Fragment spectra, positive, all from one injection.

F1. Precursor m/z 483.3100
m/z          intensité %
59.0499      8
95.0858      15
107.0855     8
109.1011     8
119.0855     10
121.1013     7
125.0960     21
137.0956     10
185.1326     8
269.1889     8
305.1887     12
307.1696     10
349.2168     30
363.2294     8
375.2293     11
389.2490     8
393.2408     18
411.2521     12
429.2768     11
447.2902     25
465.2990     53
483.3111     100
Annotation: Ion formula C30H43O5+; adduct and structure open. Likely class: Steroids and steroid derivatives. RT 277 s.
Structure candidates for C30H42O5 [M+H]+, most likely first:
  CC1CC2OC3(OC2C(C)(C)O)C1C1(C)CCC24CC25C=CC(=O)C(C)(C)C5CC=C4C1(C)C3O, p=0.18
  something else, p=0.82
Peak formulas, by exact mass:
  m/z 483.3111 C30H43O5+ (precursor)
  m/z 465.2990 C30H41O4+ (H2O lost)
  m/z 447.2902 C30H39O3+ (2 H2O lost)
  m/z 411.2521 C26H35O4+ (C4H8O lost)
  m/z 393.2408 C26H33O3+ (C4H10O2 lost)
  m/z 389.2490 C27H33O2+ (C3H10O3 lost)
  m/z 349.2168 C24H29O2+ (C6H14O3 lost)
  m/z 307.1696 C21H23O2+ (C9H20O3 lost)
  m/z 269.1889 C19H25O+
  m/z 185.1326 C14H17+
  m/z 137.0956 C9H13O+
  m/z 119.0855 C9H11+
  m/z 109.1011 C8H13+
  m/z 107.0855 C8H11+
  m/z 95.0858 C7H11+
  m/z 59.0499 C3H7O+

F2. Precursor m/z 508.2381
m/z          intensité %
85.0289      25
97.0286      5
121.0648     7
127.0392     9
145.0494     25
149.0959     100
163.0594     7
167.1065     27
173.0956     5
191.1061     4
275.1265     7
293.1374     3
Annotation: Likely formula C22H34O12 ([M+NH4]+, ion C22H38NO12+). RT 253 s.
Peak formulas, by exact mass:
  m/z 191.1061 C12H15O2+
  m/z 173.0956 C12H13O+
  m/z 167.1065 C10H15O2+
  m/z 163.0594 C6H11O5+
  m/z 149.0959 C10H13O+
  m/z 145.0494 C6H9O4+
  m/z 127.0392 C6H7O3+
  m/z 121.0648 C8H9O+
  m/z 97.0286 C5H5O2+
  m/z 85.0289 C4H5O2+

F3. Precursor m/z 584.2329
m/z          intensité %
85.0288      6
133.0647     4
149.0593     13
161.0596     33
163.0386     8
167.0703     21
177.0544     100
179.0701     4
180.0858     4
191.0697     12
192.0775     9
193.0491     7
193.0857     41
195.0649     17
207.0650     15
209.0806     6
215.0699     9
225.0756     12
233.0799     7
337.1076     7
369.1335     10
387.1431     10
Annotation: Likely formula C27H34O13 ([M+NH4]+, ion C27H38NO13+). Likely class: Benzodioxanes. RT 268 s.
Structure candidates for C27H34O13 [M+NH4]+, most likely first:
  COc1cc(C=CCO)cc2c1OC(CO)C(c1cc(OC)c(OC3OC(CO)C(O)C(O)C3O)c(OC)c1)O2 (in silico), p=0.15
  something else, p=0.85
Peak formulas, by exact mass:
  m/z 387.1431 C21H23O7+ (C6H15NO6 lost)
  m/z 233.0799 C13H13O4+
  m/z 225.0756 C11H13O5+
  m/z 215.0699 C13H11O3+
  m/z 209.0806 C11H13O4+
  m/z 207.0650 C11H11O4+
  m/z 195.0649 C10H11O4+
  m/z 193.0857 C11H13O3+
  m/z 193.0491 C10H9O4+
  m/z 191.0697 C11H11O3+
  m/z 177.0544 C10H9O3+
  m/z 167.0703 C9H11O3+
  m/z 163.0386 C9H7O3+
  m/z 161.0596 C10H9O2+
  m/z 149.0593 C9H9O2+
  m/z 133.0647 C9H9O+
  m/z 85.0288 C4H5O2+

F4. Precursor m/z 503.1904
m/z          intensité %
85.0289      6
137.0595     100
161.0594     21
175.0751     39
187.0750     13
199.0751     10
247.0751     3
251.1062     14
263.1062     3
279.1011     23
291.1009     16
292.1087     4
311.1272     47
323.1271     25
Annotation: Ion formula C26H31O10+; adduct and structure open. RT 262 s.
Peak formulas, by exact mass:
  m/z 323.1271 C20H19O4+ (C6H12O6 lost)
  m/z 311.1272 C19H19O4+ (C7H12O6 lost)
  m/z 291.1009 C19H15O3+
  m/z 279.1011 C18H15O3+
  m/z 251.1062 C17H15O2+
  m/z 199.0751 C13H11O2+
  m/z 187.0750 C12H11O2+
  m/z 175.0751 C11H11O2+
  m/z 161.0594 C10H9O2+
  m/z 137.0595 C8H9O2+
  m/z 85.0289 C4H5O2+

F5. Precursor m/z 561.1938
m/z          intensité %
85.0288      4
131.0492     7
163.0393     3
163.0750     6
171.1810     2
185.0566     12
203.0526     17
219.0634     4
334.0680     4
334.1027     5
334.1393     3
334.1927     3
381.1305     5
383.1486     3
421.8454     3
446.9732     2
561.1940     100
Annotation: Likely formula C26H34O12 ([M+Na]+, ion C26H34NaO12+). RT 242 s.
Structure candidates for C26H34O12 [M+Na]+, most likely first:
  COc1cc(C(O)C(CO)Oc2ccc(C=CCOC3OC(CO)C(O)C(O)C3O)cc2OC)ccc1O, p=0.13
  COc1cc(C(OC2OC(CO)C(O)C(O)C2O)C(CO)Oc2ccc(C=CCO)cc2OC)ccc1O, p=0.05
  something else, p=0.82
Peak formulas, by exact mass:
  m/z 561.1940 C26H34NaO12+ (precursor)
  m/z 381.1305 C20H22NaO6+ (C6H12O6 lost)
  m/z 334.1927 C23H26O2+•
  m/z 334.1393 C16H23NaO6+•
  m/z 334.1027 C15H19NaO7+•
  m/z 219.0634 C10H12NaO4+
  m/z 203.0526 C6H12NaO6+
  m/z 185.0566 C10H10NaO2+
  m/z 163.0750 C10H11O2+
  m/z 163.0393 C9H7O3+
  m/z 131.0492 C9H7O+
  m/z 85.0288 C4H5O2+

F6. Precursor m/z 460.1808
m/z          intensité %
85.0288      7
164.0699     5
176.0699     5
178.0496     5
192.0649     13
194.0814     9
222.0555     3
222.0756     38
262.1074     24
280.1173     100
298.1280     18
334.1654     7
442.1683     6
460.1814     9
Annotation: Ion formula C20H30NO11+; adduct and structure open. RT 182 s.
Peak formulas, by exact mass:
  m/z 460.1814 C20H30NO11+ (precursor)
  m/z 334.1654 C18H24NO5+ (C2H6O6 lost)
  m/z 298.1280 C14H20NO6+ (C6H10O5 lost)
  m/z 280.1173 C14H18NO5+ (C6H12O6 lost)
  m/z 262.1074 C14H16NO4+ (C6H14O7 lost)
  m/z 222.0756 C11H12NO4+
  m/z 194.0814 C10H12NO3+
  m/z 192.0649 C10H10NO3+
  m/z 178.0496 C9H8NO3+
  m/z 176.0699 C10H10NO2+
  m/z 164.0699 C9H10NO2+
  m/z 85.0288 C4H5O2+

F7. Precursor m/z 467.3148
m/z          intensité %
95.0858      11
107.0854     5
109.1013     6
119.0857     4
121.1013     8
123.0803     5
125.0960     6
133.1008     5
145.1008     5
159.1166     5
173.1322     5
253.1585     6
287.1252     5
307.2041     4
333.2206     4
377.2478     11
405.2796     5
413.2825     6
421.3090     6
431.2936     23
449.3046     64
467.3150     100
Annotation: Ion formula C30H43O4+; adduct and structure open. RT 292 s.
Peak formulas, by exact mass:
  m/z 467.3150 C30H43O4+ (precursor)
  m/z 449.3046 C30H41O3+ (H2O lost)
  m/z 431.2936 C30H39O2+ (2 H2O lost)
  m/z 421.3090 C29H41O2+ (CH2O2 lost)
  m/z 413.2825 C30H37O+ (3 H2O lost)
  m/z 405.2796 C28H37O2+ (C2H6O2 lost)
  m/z 377.2478 C26H33O2+ (C4H10O2 lost)
  m/z 333.2206 C24H29O+ (C6H14O3 lost)
  m/z 253.1585 C18H21O+
  m/z 173.1322 C13H17+
  m/z 159.1166 C12H15+
  m/z 145.1008 C11H13+
  m/z 133.1008 C10H13+
  m/z 123.0803 C8H11O+
  m/z 119.0857 C9H11+
  m/z 109.1013 C8H13+
  m/z 107.0854 C8H11+
  m/z 95.0858 C7H11+

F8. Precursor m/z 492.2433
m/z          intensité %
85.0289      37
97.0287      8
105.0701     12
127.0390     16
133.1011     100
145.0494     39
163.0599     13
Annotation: Likely formula C22H34O11 ([M+NH4]+, ion C22H38NO11+). RT 283 s.
Structure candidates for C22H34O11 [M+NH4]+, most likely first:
  CC(C)c1ccc(COC2OC(COC3OC(CO)C(O)C(O)C3O)C(O)C(O)C2O)cc1 (in silico), p=0.10
  CC(C)c1ccc(COC2OC(CO)C(OC3OC(CO)C(O)C(O)C3O)C(O)C2O)cc1 (in silico), p=0.03
  something else, p=0.87
Peak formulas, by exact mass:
  m/z 163.0599 C6H11O5+
  m/z 145.0494 C6H9O4+
  m/z 133.1011 C10H13+
  m/z 127.0390 C6H7O3+
  m/z 105.0701 C8H9+
  m/z 97.0287 C5H5O2+
  m/z 85.0289 C4H5O2+

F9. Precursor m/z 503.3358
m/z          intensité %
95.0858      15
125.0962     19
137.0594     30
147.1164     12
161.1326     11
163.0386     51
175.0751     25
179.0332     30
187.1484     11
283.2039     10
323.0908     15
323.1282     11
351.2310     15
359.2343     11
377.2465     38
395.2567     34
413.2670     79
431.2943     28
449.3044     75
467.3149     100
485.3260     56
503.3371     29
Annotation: Ion formula C30H47O6+; adduct and structure open. RT 279 s.
Peak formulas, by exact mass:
  m/z 503.3371 C30H47O6+ (precursor)
  m/z 485.3260 C30H45O5+ (H2O lost)
  m/z 467.3149 C30H43O4+ (2 H2O lost)
  m/z 449.3044 C30H41O3+ (3 H2O lost)
  m/z 431.2943 C30H39O2+ (H8O4 lost)
  m/z 413.2670 C26H37O4+ (C4H10O2 lost)
  m/z 187.1484 C14H19+
  m/z 179.0332 C9H7O4+
  m/z 175.0751 C11H11O2+
  m/z 163.0386 C9H7O3+
  m/z 161.1326 C12H17+
  m/z 147.1164 C11H15+
  m/z 137.0594 C8H9O2+
  m/z 95.0858 C7H11+

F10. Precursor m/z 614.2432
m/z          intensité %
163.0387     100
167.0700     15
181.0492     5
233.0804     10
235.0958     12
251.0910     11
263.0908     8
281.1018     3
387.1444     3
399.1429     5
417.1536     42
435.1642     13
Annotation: Likely formula C28H36O14 ([M+NH4]+, ion C28H40NO14+). Likely class: Lignan glycosides. RT 255 s.
Peak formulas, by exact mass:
  m/z 435.1642 C22H27O9+ (C6H13NO5 lost)
  m/z 417.1536 C22H25O8+ (C6H15NO6 lost)
  m/z 263.0908 C14H15O5+
  m/z 251.0910 C13H15O5+
  m/z 235.0958 C13H15O4+
  m/z 233.0804 C13H13O4+
  m/z 181.0492 C9H9O4+
  m/z 167.0700 C9H11O3+
  m/z 163.0387 C9H7O3+

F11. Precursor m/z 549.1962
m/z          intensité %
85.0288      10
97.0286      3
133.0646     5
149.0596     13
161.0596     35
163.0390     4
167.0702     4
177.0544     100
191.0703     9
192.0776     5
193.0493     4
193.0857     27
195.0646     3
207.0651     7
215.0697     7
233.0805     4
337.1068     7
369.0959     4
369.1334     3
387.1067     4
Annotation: Ion formula C27H33O12+; adduct and structure open. RT 268 s.
Peak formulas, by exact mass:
  m/z 387.1067 C20H19O8+ (C7H14O4 lost)
  m/z 369.0959 C20H17O7+ (C7H16O5 lost)
  m/z 337.1068 C20H17O5+
  m/z 233.0805 C13H13O4+
  m/z 215.0697 C13H11O3+
  m/z 207.0651 C11H11O4+
  m/z 193.0857 C11H13O3+
  m/z 193.0493 C10H9O4+
  m/z 191.0703 C11H11O3+
  m/z 177.0544 C10H9O3+
  m/z 167.0702 C9H11O3+
  m/z 163.0390 C9H7O3+
  m/z 161.0596 C10H9O2+
  m/z 149.0596 C9H9O2+
  m/z 133.0646 C9H9O+
  m/z 85.0288 C4H5O2+

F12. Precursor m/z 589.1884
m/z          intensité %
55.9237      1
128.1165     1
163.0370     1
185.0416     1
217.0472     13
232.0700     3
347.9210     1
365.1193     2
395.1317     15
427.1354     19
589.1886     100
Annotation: Likely formula C27H34O13 ([M+Na]+, ion C27H34NaO13+). RT 268 s.
Peak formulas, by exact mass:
  m/z 589.1886 C27H34NaO13+ (precursor)
  m/z 427.1354 C21H24NaO8+ (C6H10O5 lost)
  m/z 395.1317 C17H24NaO9+ (C10H10O4 lost)
  m/z 365.1193 C16H22NaO8+
  m/z 232.0700 C11H13NaO4+•
  m/z 217.0472 C10H10NaO4+
  m/z 185.0416 C6H10NaO5+
  m/z 163.0370 C7H8NaO3+

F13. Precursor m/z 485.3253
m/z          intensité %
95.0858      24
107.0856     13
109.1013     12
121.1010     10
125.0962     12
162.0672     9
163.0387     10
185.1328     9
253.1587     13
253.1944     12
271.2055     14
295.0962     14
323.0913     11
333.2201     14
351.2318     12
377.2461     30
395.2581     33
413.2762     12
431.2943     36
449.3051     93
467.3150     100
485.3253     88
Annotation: Ion formula C30H45O5+; adduct and structure open. RT 279 s.
Peak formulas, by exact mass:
  m/z 485.3253 C30H45O5+ (precursor)
  m/z 467.3150 C30H43O4+ (H2O lost)
  m/z 449.3051 C30H41O3+ (2 H2O lost)
  m/z 431.2943 C30H39O2+ (3 H2O lost)
  m/z 395.2581 C26H35O3+ (C4H10O2 lost)
  m/z 351.2318 C24H31O2+ (C6H14O3 lost)
  m/z 271.2055 C19H27O+
  m/z 253.1944 C19H25+
  m/z 253.1587 C18H21O+
  m/z 185.1328 C14H17+
  m/z 163.0387 C9H7O3+
  m/z 109.1013 C8H13+
  m/z 107.0856 C8H11+
  m/z 95.0858 C7H11+

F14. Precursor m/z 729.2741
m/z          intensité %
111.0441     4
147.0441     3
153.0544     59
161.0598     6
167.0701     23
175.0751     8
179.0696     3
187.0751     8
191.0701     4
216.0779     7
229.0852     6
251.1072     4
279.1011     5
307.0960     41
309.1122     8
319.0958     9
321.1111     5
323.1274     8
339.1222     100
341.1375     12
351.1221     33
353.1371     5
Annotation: Ion formula C37H45O15+; adduct and structure open. RT 283 s.
Peak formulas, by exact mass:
  m/z 353.1371 C21H21O5+
  m/z 351.1221 C21H19O5+
  m/z 341.1375 C20H21O5+
  m/z 339.1222 C20H19O5+
  m/z 323.1274 C20H19O4+
  m/z 321.1111 C20H17O4+
  m/z 319.0958 C20H15O4+
  m/z 309.1122 C19H17O4+
  m/z 307.0960 C19H15O4+
  m/z 279.1011 C18H15O3+
  m/z 229.0852 C14H13O3+
  m/z 191.0701 C11H11O3+
  m/z 187.0751 C12H11O2+
  m/z 175.0751 C11H11O2+
  m/z 167.0701 C9H11O3+
  m/z 161.0598 C10H9O2+
  m/z 153.0544 C8H9O3+

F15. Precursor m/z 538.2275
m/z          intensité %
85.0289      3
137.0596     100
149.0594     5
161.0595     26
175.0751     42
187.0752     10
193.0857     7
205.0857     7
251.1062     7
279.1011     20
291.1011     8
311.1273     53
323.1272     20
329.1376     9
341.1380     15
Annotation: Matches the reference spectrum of Dehydrodiconiferyl alcohol 4-O-beta-D-glucopyranoside. Formula C26H32O11, ion [M+NH4]+, structure COc1cc(C2Oc3c(OC)cc(C=CCO)cc3C2CO)ccc1OC1OC(CO)C(O)C(O)C1O. No standard was run, so an isomer is possible. RT 263 s.
Peak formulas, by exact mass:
  m/z 341.1380 C20H21O5+ (C6H15NO6 lost)
  m/z 329.1376 C19H21O5+
  m/z 311.1273 C19H19O4+
  m/z 291.1011 C19H15O3+
  m/z 279.1011 C18H15O3+
  m/z 251.1062 C17H15O2+
  m/z 205.0857 C12H13O3+
  m/z 193.0857 C11H13O3+
  m/z 187.0752 C12H11O2+
  m/z 175.0751 C11H11O2+
  m/z 161.0595 C10H9O2+
  m/z 149.0594 C9H9O2+
  m/z 137.0596 C8H9O2+
  m/z 85.0289 C4H5O2+

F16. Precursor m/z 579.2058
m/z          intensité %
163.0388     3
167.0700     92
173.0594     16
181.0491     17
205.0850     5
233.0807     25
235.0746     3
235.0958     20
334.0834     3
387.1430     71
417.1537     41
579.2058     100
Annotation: Ion formula C28H35O13+; adduct and structure open. Likely class: Lignan glycosides. RT 247 s.
Structure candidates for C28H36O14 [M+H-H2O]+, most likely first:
  COc1cc(C2OCC3(OC4OC(CO)C(O)C(O)C4O)C(c4cc(OC)c(O)c(OC)c4)OCC23)cc(OC)c1O, p=0.15
  something else, p=0.85
Peak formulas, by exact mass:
  m/z 579.2058 C28H35O13+ (precursor)
  m/z 417.1537 C22H25O8+ (C6H10O5 lost)
  m/z 387.1430 C21H23O7+ (C7H12O6 lost)
  m/z 235.0958 C13H15O4+
  m/z 233.0807 C13H13O4+
  m/z 181.0491 C9H9O4+
  m/z 173.0594 C11H9O2+
  m/z 167.0700 C9H11O3+

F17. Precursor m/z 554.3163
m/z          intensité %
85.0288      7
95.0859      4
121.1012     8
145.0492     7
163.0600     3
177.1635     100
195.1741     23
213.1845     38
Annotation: Likely formula C25H44O12 ([M+NH4]+, ion C25H48NO12+). RT 237 s.
Peak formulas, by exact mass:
  m/z 213.1845 C13H25O2+
  m/z 195.1741 C13H23O+
  m/z 177.1635 C13H21+
  m/z 145.0492 C6H9O4+
  m/z 95.0859 C7H11+
  m/z 85.0288 C4H5O2+

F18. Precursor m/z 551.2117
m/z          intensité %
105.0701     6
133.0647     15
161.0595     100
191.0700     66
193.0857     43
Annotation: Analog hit: a known compound | COc1ccc(C(OC2OC(CO)C(O)C(O)C2O)C(CO)Oc2ccc(C=CCO)cc2OC)cc1O | [M+H-H2O]+ | delta +30.0106 | +CH2O. Ion formula C27H35O12+. The formula is firmer than the structure. RT 248 s.
Peak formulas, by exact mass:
  m/z 193.0857 C11H13O3+
  m/z 191.0700 C11H11O3+
  m/z 161.0595 C10H9O2+
  m/z 133.0647 C9H9O+
  m/z 105.0701 C8H9+

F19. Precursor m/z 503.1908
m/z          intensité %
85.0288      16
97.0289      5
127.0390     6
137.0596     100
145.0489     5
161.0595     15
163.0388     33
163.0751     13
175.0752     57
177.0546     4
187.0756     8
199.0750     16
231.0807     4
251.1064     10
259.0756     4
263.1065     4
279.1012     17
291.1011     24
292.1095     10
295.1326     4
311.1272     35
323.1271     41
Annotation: Ion formula C26H31O10+; adduct and structure open. RT 284 s.
Peak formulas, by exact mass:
  m/z 323.1271 C20H19O4+ (C6H12O6 lost)
  m/z 311.1272 C19H19O4+ (C7H12O6 lost)
  m/z 291.1011 C19H15O3+
  m/z 279.1012 C18H15O3+
  m/z 259.0756 C18H11O2+
  m/z 251.1064 C17H15O2+
  m/z 199.0750 C13H11O2+
  m/z 187.0756 C12H11O2+
  m/z 175.0752 C11H11O2+
  m/z 163.0751 C10H11O2+
  m/z 163.0388 C9H7O3+
  m/z 161.0595 C10H9O2+
  m/z 145.0489 C6H9O4+
  m/z 137.0596 C8H9O2+
  m/z 127.0390 C6H7O3+
  m/z 97.0289 C5H5O2+
  m/z 85.0288 C4H5O2+

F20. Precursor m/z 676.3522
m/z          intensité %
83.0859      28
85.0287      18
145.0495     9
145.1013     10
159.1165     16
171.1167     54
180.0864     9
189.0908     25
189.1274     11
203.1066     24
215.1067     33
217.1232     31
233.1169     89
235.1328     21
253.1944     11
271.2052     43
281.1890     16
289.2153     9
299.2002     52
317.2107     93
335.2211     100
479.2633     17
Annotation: Likely formula C32H50O14 ([M+NH4]+, ion C32H54NO14+). RT 290 s.
Peak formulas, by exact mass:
  m/z 479.2633 C26H39O8+ (C6H15NO6 lost)
  m/z 335.2211 C20H31O4+
  m/z 317.2107 C20H29O3+
  m/z 299.2002 C20H27O2+
  m/z 289.2153 C19H29O2+
  m/z 281.1890 C20H25O+
  m/z 271.2052 C19H27O+
  m/z 253.1944 C19H25+
  m/z 235.1328 C14H19O3+
  m/z 233.1169 C14H17O3+
  m/z 217.1232 C14H17O2+
  m/z 215.1067 C14H15O2+
  m/z 203.1066 C13H15O2+
  m/z 189.1274 C13H17O+
  m/z 189.0908 C12H13O2+
  m/z 180.0864 C6H14NO5+
  m/z 171.1167 C13H15+
  m/z 159.1165 C12H15+
  m/z 145.1013 C11H13+
  m/z 145.0495 C6H9O4+
  m/z 85.0287 C4H5O2+
  m/z 83.0859 C6H11+

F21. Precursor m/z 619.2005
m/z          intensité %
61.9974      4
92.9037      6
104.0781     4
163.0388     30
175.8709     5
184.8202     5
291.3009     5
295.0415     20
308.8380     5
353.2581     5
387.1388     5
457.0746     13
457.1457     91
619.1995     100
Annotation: Likely formula C28H36O14 ([M+Na]+, ion C28H36NaO14+). RT 244 s.
Peak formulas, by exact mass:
  m/z 619.1995 C28H36NaO14+ (precursor)
  m/z 457.1457 C22H26NaO9+ (C6H10O5 lost)
  m/z 457.0746 C20H18NaO11+ (C8H18O3 lost)
  m/z 295.0415 C11H12NaO8+
  m/z 163.0388 C9H7O3+

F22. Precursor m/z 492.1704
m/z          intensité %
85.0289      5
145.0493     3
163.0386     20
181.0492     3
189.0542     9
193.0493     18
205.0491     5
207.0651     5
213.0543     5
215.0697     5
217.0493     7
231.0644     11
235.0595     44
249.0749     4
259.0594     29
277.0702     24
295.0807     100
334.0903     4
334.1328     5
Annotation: Likely formula C20H26O13 ([M+NH4]+, ion C20H30NO13+). RT 164 s.
Peak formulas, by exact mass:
  m/z 295.0807 C14H15O7+ (C6H15NO6 lost)
  m/z 259.0594 C14H11O5+
  m/z 249.0749 C13H13O5+
  m/z 235.0595 C12H11O5+
  m/z 231.0644 C13H11O4+
  m/z 217.0493 C12H9O4+
  m/z 215.0697 C13H11O3+
  m/z 213.0543 C13H9O3+
  m/z 207.0651 C11H11O4+
  m/z 205.0491 C11H9O4+
  m/z 193.0493 C10H9O4+
  m/z 189.0542 C11H9O3+
  m/z 163.0386 C9H7O3+
  m/z 85.0289 C4H5O2+

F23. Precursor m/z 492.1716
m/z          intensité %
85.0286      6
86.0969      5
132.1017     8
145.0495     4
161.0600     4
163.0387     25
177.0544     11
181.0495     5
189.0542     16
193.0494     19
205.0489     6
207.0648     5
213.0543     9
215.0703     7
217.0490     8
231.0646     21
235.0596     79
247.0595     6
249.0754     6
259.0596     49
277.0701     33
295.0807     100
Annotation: Ion formula C20H30NO13+; adduct and structure open. RT 116 s.
Peak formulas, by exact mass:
  m/z 295.0807 C14H15O7+ (C6H15NO6 lost)
  m/z 259.0596 C14H11O5+
  m/z 249.0754 C13H13O5+
  m/z 247.0595 C13H11O5+
  m/z 235.0596 C12H11O5+
  m/z 231.0646 C13H11O4+
  m/z 217.0490 C12H9O4+
  m/z 215.0703 C13H11O3+
  m/z 213.0543 C13H9O3+
  m/z 207.0648 C11H11O4+
  m/z 205.0489 C11H9O4+
  m/z 193.0494 C10H9O4+
  m/z 189.0542 C11H9O3+
  m/z 181.0495 C9H9O4+
  m/z 177.0544 C10H9O3+
  m/z 163.0387 C9H7O3+
  m/z 161.0600 C10H9O2+
  m/z 145.0495 C6H9O4+
  m/z 85.0286 C4H5O2+

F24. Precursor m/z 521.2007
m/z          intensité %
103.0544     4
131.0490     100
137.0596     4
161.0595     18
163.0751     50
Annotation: Ion formula C26H33O11+; adduct and structure open. RT 228 s.
Peak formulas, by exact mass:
  m/z 163.0751 C10H11O2+
  m/z 161.0595 C10H9O2+
  m/z 131.0490 C9H7O+
  m/z 103.0544 C8H7+

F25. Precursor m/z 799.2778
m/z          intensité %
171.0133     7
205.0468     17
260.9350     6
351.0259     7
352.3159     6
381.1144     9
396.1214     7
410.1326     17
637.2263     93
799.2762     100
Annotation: Likely formula C38H48O17 ([M+Na]+, ion C38H48NaO17+). RT 284 s.
Structure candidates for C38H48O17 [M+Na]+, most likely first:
  COc1cc(C2Oc3c(OC)cc(C=CCO)cc3C2CO)cc(OC)c1OC(CO)C(O)c1cc(OC)c(OC2OC(CO)C(O)C(O)C2O)c(OC)c1 (in silico), p=0.06
  COc1cc(C2OCC3C(c4cc(OC)c(OC(CO)C(O)c5cc(OC)c(OC6OC(CO)C(O)C(O)C6O)c(OC)c5)c(OC)c4)OCC23)ccc1O (in silico), p=0.05
  something else, p=0.89
Peak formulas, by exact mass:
  m/z 799.2762 C38H48NaO17+ (precursor)
  m/z 637.2263 C32H38NaO12+ (C6H10O5 lost)
  m/z 205.0468 C9H10NaO4+
  m/z 171.0133 C3H7O8+

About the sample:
Organism: Actaea racemosa
Instrument: Orbitrap Fusion
Setting: botanical garden, adult live plants
Material: stem
Project: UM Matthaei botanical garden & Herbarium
Tags: Plant peptides
MassIVE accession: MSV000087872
